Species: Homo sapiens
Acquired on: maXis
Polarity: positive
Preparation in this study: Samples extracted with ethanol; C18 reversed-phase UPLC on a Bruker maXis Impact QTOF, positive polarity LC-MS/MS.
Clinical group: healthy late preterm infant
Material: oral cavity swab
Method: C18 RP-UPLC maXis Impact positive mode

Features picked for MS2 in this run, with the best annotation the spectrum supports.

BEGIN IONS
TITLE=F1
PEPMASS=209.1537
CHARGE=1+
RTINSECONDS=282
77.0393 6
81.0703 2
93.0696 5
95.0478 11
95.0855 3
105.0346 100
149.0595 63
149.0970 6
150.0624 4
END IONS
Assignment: Composition C13H21O2+; not identified further.
Peaks: 77.0393: C6H5+; 93.0696: C7H9+; 95.0478: C6H7O+; 105.0346: C7H5O+; 149.0970: C10H13O+

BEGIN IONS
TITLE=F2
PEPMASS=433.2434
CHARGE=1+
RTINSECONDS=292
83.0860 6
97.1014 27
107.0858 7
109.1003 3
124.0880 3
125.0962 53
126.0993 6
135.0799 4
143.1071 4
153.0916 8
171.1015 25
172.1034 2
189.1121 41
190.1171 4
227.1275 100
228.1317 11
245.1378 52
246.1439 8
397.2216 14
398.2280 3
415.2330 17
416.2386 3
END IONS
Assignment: Tentative composition C21H37O9+.
Peaks: 83.0860: C6H11+; 97.1014: C7H13+; 107.0858: C8H11+; 125.0962: C8H13O+; 135.0799: C9H11O+; 143.1071: C8H15O2+; 153.0916: C9H13O2+; 171.1015: C9H15O3+; 189.1121: C9H17O4+; 227.1275: C12H19O4+; 245.1378: C12H21O5+; 397.2216: C21H33O7+; 415.2330: C21H35O8+

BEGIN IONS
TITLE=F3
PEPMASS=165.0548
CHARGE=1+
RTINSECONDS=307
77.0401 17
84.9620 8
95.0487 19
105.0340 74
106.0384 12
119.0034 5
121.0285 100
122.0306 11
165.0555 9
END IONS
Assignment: Composition C9H9O3+; not identified further.
Peaks: 77.0401: C6H5+; 95.0487: C6H7O+; 105.0340: C7H5O+; 121.0285: C7H5O2+; 165.0555: C9H9O3+ (precursor)

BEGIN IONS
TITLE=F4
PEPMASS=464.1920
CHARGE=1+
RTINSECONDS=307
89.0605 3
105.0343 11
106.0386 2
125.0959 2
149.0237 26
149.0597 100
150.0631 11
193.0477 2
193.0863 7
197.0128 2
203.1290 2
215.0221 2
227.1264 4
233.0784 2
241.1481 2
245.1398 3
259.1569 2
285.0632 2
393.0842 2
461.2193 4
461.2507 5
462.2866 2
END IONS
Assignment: Ion C23H30NO9+, likely [M+NH4]+ of C23H26O9; structure open.
Peaks: 105.0343: C7H5O+; 149.0237: C8H5O3+; 149.0597: C9H9O2+; 193.0863: C11H13O3+; 227.1264: C12H19O4+
Structure candidates for C23H26O9 [M+NH4]+, most likely first: O=C(OCCOCCOC(=O)c1ccccc1C(=O)OCCOCCO)c1ccccc1 (in silico), p=0.08; O=C(OCCOCCOCCOCCOC(=O)c1ccccc1C(=O)O)c1ccccc1 (in silico), p=0.08; none of these, p=0.84

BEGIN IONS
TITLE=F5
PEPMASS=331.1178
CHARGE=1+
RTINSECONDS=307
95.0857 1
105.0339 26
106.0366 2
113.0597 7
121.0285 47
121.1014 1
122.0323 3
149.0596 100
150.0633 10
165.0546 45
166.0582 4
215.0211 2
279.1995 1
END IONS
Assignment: Ion C18H19O6+, likely [M+H]+ of C18H18O6; structure open.
Peaks: 105.0339: C7H5O+; 113.0597: C6H9O2+; 121.0285: C7H5O2+; 149.0596: C9H9O2+; 165.0546: C9H9O3+
Structure candidates for C18H18O6 [M+H]+, most likely first: O=C(OCCOCCOC(=O)c1ccc(O)cc1)c1ccccc1 (in silico), p=0.17; O=C(OCCOCCOC(=O)c1ccccc1O)c1ccccc1 (in silico), p=0.06; none of these, p=0.77

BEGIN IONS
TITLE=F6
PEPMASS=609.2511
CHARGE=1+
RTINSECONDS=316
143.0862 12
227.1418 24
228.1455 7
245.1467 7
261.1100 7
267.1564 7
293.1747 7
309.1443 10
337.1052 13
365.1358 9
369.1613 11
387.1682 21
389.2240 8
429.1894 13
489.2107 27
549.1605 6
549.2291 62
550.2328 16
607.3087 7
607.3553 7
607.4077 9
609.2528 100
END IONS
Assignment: Ion C28H42NaO13+, likely [M+Na]+ of C28H42O13; structure open.
Peaks: 143.0862: C11H11+; 309.1443: C18H22NaO3+; 387.1682: C18H27O9+; 429.1894: C22H30NaO7+; 549.2291: C26H38NaO11+; 609.2528: C28H42NaO13+ (precursor)

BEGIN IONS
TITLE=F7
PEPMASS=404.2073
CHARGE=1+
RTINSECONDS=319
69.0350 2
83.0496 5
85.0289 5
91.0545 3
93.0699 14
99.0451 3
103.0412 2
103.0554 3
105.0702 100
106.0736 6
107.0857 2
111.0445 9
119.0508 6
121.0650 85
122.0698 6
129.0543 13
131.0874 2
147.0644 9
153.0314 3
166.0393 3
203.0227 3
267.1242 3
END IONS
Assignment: Ion C22H30NO6+, likely [M+NH4]+ of C22H26O6; structure open.
Peaks: 83.0496: C5H7O+; 85.0289: C4H5O2+; 93.0699: C7H9+; 105.0702: C8H9+; 111.0445: C6H7O2+; 119.0508: C8H7O+; 121.0650: C8H9O+; 129.0543: C6H9O3+; 147.0644: C6H11O4+
Structure candidates for C22H26O6 [M+NH4]+, most likely first: Cc1ccc(C2OC3COC(c4ccc(C)cc4)OC3C(C(O)CO)O2)cc1, p=0.47; Cc1ccc(C2OCC(C(O)C(O)C3COC(c4ccc(C)cc4)O3)O2)cc1, p=0.09; Cc1ccccc1C1OC2COC(c3ccccc3C)OC2C(C(O)CO)O1, p=0.04; Cc1ccc(C2OCC(C3OC(c4ccc(C)cc4)OC3C(O)CO)O2)cc1, p=0.03; none of these, p=0.37

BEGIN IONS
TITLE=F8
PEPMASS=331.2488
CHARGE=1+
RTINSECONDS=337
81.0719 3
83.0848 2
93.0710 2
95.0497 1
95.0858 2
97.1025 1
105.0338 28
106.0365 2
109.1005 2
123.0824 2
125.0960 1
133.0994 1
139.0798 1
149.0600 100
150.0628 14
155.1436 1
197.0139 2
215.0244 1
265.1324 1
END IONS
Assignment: Composition C18H35O5+; not identified further. Another ion of the same compound would help confirm this.
Peaks: 105.0338: C7H5O+; 149.0600: C9H9O2+
